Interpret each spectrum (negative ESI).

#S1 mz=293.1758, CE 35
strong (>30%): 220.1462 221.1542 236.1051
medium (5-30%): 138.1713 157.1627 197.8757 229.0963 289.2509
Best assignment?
Ion formula C17H25O4-; adduct and structure open. (p = 1.00). It comes off at 1023 s.
Peak assignments: 220.1462 = C14H20O2-• | 221.1542 = C14H21O2- loss of C3H4O2 | 236.1051 = C13H16O4-•

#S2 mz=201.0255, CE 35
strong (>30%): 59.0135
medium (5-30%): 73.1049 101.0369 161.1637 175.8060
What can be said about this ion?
Not annotated. It comes off at 1031 s.

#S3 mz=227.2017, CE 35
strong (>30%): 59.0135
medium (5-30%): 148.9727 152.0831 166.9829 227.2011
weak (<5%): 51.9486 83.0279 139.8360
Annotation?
Ion C14H27O2-, likely [M-H]- of C14H28O2; structure open. (p = 0.94). It comes off at 1031 s.
Peak assignments: 59.0135 = C2H3O2- | 227.2011 = C14H27O2- precursor
Ranked candidates for C14H28O2 [M-H]-: Dodecyl acetate, CCCCCCCCCCCCOC(C)=O, p=0.11 | Myristic acid, CCCCCCCCCCCCCC(=O)O, p=0.10 | something else, p=0.79

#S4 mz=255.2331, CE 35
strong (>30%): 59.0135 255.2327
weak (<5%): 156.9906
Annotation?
Ion C16H31O2-, likely [M-H]- of C16H32O2; structure open. (p = 0.94). It comes off at 1032 s.
Peak assignments: 59.0135 = C2H3O2- | 255.2327 = C16H31O2- precursor
Ranked candidates for C16H32O2 [M-H]-: Palmitic acid, CCCCCCCCCCCCCCCC(=O)O, p=0.30 | Tetradecyl acetate, CCCCCCCCCCCCCCOC(C)=O, p=0.07 | something else, p=0.63

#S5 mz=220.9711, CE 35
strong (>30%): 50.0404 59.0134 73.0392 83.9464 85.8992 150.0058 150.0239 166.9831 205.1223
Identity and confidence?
No annotation. It comes off at 1033 s.

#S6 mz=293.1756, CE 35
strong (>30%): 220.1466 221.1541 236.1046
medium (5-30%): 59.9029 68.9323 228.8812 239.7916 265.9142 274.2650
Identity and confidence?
Ion formula C17H25O4-; adduct and structure open. (p = 0.95). It comes off at 1034 s.
Peak assignments: 220.1466 = C14H20O2-• | 221.1541 = C14H21O2- loss of C3H4O2 | 236.1046 = C13H16O4-•

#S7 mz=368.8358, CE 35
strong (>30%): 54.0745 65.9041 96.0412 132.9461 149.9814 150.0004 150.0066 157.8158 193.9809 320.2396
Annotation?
Unassigned. It comes off at 1035 s.

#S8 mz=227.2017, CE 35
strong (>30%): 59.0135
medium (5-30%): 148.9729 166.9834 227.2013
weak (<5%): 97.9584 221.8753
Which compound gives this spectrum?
Ion C14H27O2-, likely [M-H]- of C14H28O2; structure open. (p = 0.94). It comes off at 1036 s.
Peak assignments: 59.0135 = C2H3O2- | 227.2013 = C14H27O2- precursor
Ranked candidates for C14H28O2 [M-H]-: Dodecyl acetate, CCCCCCCCCCCCOC(C)=O, p=0.11 | Myristic acid, CCCCCCCCCCCCCC(=O)O, p=0.10 | something else, p=0.79

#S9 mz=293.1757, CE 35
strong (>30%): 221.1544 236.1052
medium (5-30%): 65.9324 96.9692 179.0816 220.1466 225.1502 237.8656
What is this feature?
Ion formula C17H25O4-; adduct and structure open. (p = 1.00). It comes off at 1039 s.
Peak assignments: 220.1466 = C14H20O2-• | 221.1544 = C14H21O2- loss of C3H4O2 | 236.1052 = C13H16O4-•

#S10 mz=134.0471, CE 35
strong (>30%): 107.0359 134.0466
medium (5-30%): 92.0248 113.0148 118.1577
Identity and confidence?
Ion formula C5H4N5-; adduct and structure open. (p = 0.91). It comes off at 1041 s.
Peak assignments: 92.0248 = C4H2N3- loss of CH2N2 | 107.0359 = C4H3N4- loss of HCN | 134.0466 = C5H4N5- precursor

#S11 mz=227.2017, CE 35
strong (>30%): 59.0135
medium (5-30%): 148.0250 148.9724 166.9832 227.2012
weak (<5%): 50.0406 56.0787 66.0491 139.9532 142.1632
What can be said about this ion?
Ion C14H27O2-, likely [M-H]- of C14H28O2; structure open. (p = 0.93). It comes off at 1042 s.
Peak assignments: 59.0135 = C2H3O2- | 227.2012 = C14H27O2- precursor
Ranked candidates for C14H28O2 [M-H]-: Dodecyl acetate, CCCCCCCCCCCCOC(C)=O, p=0.11 | Myristic acid, CCCCCCCCCCCCCC(=O)O, p=0.10 | something else, p=0.79

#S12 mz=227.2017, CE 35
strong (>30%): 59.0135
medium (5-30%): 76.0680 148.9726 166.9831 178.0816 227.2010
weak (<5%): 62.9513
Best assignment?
Ion C14H27O2-, likely [M-H]- of C14H28O2; structure open. (p = 0.94). It comes off at 1047 s.
Peak assignments: 59.0135 = C2H3O2- | 227.2010 = C14H27O2- precursor
Ranked candidates for C14H28O2 [M-H]-: Dodecyl acetate, CCCCCCCCCCCCOC(C)=O, p=0.11 | Myristic acid, CCCCCCCCCCCCCC(=O)O, p=0.10 | something else, p=0.79

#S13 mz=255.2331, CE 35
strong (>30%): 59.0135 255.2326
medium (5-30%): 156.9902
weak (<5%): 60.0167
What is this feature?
Ion C16H31O2-, likely [M-H]- of C16H32O2; structure open. (p = 0.94). It comes off at 1048 s.
Peak assignments: 59.0135 = C2H3O2- | 255.2326 = C16H31O2- precursor
Ranked candidates for C16H32O2 [M-H]-: Palmitic acid, CCCCCCCCCCCCCCCC(=O)O, p=0.30 | Tetradecyl acetate, CCCCCCCCCCCCCCOC(C)=O, p=0.07 | something else, p=0.63

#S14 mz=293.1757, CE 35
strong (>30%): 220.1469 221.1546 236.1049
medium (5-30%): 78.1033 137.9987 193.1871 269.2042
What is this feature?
Ion formula C17H25O4-; adduct and structure open. (p = 1.00). It comes off at 1050 s.
Peak assignments: 220.1469 = C14H20O2-• | 221.1546 = C14H21O2- loss of C3H4O2 | 236.1049 = C13H16O4-•

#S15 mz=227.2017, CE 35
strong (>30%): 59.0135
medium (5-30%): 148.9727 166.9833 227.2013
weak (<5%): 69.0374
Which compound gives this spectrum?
Ion C14H27O2-, likely [M-H]- of C14H28O2; structure open. Likely class: Fatty Acyls. (p = 0.94). It comes off at 1052 s.
Peak assignments: 59.0135 = C2H3O2- | 227.2013 = C14H27O2- precursor
Ranked candidates for C14H28O2 [M-H]-: Dodecyl acetate, CCCCCCCCCCCCOC(C)=O, p=0.11 | Myristic acid, CCCCCCCCCCCCCC(=O)O, p=0.10 | something else, p=0.79

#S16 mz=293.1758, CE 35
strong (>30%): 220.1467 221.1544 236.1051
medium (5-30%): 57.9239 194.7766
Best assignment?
Ion formula C17H25O4-; adduct and structure open. (p = 0.99). It comes off at 1055 s.
Peak assignments: 220.1467 = C14H20O2-• | 221.1544 = C14H21O2- loss of C3H4O2 | 236.1051 = C13H16O4-•

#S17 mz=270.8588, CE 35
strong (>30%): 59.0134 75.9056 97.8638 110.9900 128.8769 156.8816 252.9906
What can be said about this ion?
No confident match or formula. It comes off at 1055 s.

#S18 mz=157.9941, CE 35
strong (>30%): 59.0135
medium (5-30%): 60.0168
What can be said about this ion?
Not annotated. It comes off at 1057 s.

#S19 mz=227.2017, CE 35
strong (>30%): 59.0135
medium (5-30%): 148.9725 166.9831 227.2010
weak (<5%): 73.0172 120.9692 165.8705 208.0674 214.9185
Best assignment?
Ion C14H27O2-, likely [M-H]- of C14H28O2; structure open. Likely class: Fatty Acyls. (p = 0.93). It comes off at 1057 s.
Peak assignments: 59.0135 = C2H3O2- | 227.2010 = C14H27O2- precursor
Ranked candidates for C14H28O2 [M-H]-: Dodecyl acetate, CCCCCCCCCCCCOC(C)=O, p=0.11 | Myristic acid, CCCCCCCCCCCCCC(=O)O, p=0.10 | something else, p=0.79

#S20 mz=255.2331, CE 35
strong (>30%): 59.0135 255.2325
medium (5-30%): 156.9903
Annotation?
Ion C16H31O2-, likely [M-H]- of C16H32O2; structure open. (p = 0.95). It comes off at 1058 s.
Peak assignments: 59.0135 = C2H3O2- | 255.2325 = C16H31O2- precursor
Ranked candidates for C16H32O2 [M-H]-: Tetradecyl acetate, CCCCCCCCCCCCCCOC(C)=O, p=0.15 | something else, p=0.85

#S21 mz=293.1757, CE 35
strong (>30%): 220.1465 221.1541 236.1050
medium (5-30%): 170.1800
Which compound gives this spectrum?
Ion formula C17H25O4-; adduct and structure open. (p = 1.00). It comes off at 1060 s.
Peak assignments: 220.1465 = C14H20O2-• | 221.1541 = C14H21O2- loss of C3H4O2 | 236.1050 = C13H16O4-•

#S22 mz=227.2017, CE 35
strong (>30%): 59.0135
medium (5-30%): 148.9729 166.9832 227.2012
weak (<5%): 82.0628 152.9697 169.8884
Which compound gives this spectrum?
Ion C14H27O2-, likely [M-H]- of C14H28O2; structure open. (p = 0.94). It comes off at 1062 s.
Peak assignments: 59.0135 = C2H3O2- | 227.2012 = C14H27O2- precursor
Ranked candidates for C14H28O2 [M-H]-: Dodecyl acetate, CCCCCCCCCCCCOC(C)=O, p=0.11 | Myristic acid, CCCCCCCCCCCCCC(=O)O, p=0.10 | something else, p=0.79

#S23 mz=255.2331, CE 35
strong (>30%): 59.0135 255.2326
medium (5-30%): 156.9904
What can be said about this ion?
Ion C16H31O2-, likely [M-H]- of C16H32O2; structure open. (p = 0.93). It comes off at 1064 s.
Peak assignments: 59.0135 = C2H3O2- | 255.2326 = C16H31O2- precursor
Ranked candidates for C16H32O2 [M-H]-: Tetradecyl acetate, CCCCCCCCCCCCCCOC(C)=O, p=0.15 | tetradecan-2-yl acetate, CCCCCCCCCCCCC(C)OC(C)=O, p=0.03 | something else, p=0.82

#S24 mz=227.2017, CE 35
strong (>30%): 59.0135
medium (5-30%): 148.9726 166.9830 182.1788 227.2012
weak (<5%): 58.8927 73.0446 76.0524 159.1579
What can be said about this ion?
Ion C14H27O2-, likely [M-H]- of C14H28O2; structure open. (p = 0.93). It comes off at 1068 s.
Peak assignments: 59.0135 = C2H3O2- | 227.2012 = C14H27O2- precursor
Ranked candidates for C14H28O2 [M-H]-: Dodecyl acetate, CCCCCCCCCCCCOC(C)=O, p=0.11 | Myristic acid, CCCCCCCCCCCCCC(=O)O, p=0.10 | something else, p=0.79

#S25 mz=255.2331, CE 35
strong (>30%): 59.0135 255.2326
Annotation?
Ion C16H31O2-, likely [M-H]- of C16H32O2; structure open. (p = 0.91). It comes off at 1069 s.
Peak assignments: 59.0135 = C2H3O2- | 255.2326 = C16H31O2- precursor
Ranked candidates for C16H32O2 [M-H]-: Tetradecyl acetate, CCCCCCCCCCCCCCOC(C)=O, p=0.15 | something else, p=0.85

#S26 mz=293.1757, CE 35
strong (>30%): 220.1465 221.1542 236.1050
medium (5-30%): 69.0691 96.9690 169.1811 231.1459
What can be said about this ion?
Ion formula C17H25O4-; adduct and structure open. (p = 1.00). It comes off at 1071 s.
Peak assignments: 220.1465 = C14H20O2-• | 221.1542 = C14H21O2- loss of C3H4O2 | 236.1050 = C13H16O4-•

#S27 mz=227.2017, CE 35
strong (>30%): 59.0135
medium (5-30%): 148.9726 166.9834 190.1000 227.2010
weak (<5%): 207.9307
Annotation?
Ion C14H27O2-, likely [M-H]- of C14H28O2; structure open. (p = 0.94). It comes off at 1073 s.
Peak assignments: 59.0135 = C2H3O2- | 227.2010 = C14H27O2- precursor
Ranked candidates for C14H28O2 [M-H]-: Dodecyl acetate, CCCCCCCCCCCCOC(C)=O, p=0.11 | Myristic acid, CCCCCCCCCCCCCC(=O)O, p=0.10 | something else, p=0.79

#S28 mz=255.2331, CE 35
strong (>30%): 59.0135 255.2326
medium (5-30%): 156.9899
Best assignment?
Ion C16H31O2-, likely [M-H]- of C16H32O2; structure open. (p = 0.94). It comes off at 1074 s.
Peak assignments: 59.0135 = C2H3O2- | 255.2326 = C16H31O2- precursor
Ranked candidates for C16H32O2 [M-H]-: Palmitic acid, CCCCCCCCCCCCCCCC(=O)O, p=0.30 | Tetradecyl acetate, CCCCCCCCCCCCCCOC(C)=O, p=0.07 | something else, p=0.63

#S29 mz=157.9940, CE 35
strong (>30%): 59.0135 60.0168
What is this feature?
Unassigned. It comes off at 1077 s.

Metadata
Species: Vibrio cholerae
Mass spectrometer: Thermo Fusion Orbitrap
Study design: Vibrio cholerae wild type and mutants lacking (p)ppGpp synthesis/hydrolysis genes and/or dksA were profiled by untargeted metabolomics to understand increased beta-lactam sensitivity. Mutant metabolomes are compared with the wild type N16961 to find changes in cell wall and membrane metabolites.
Genotype: wild type
Method: hilic neg
Strain: N16961 background
Material: bacterial cells
This injection: sample source: Bacterial origin
Dataset: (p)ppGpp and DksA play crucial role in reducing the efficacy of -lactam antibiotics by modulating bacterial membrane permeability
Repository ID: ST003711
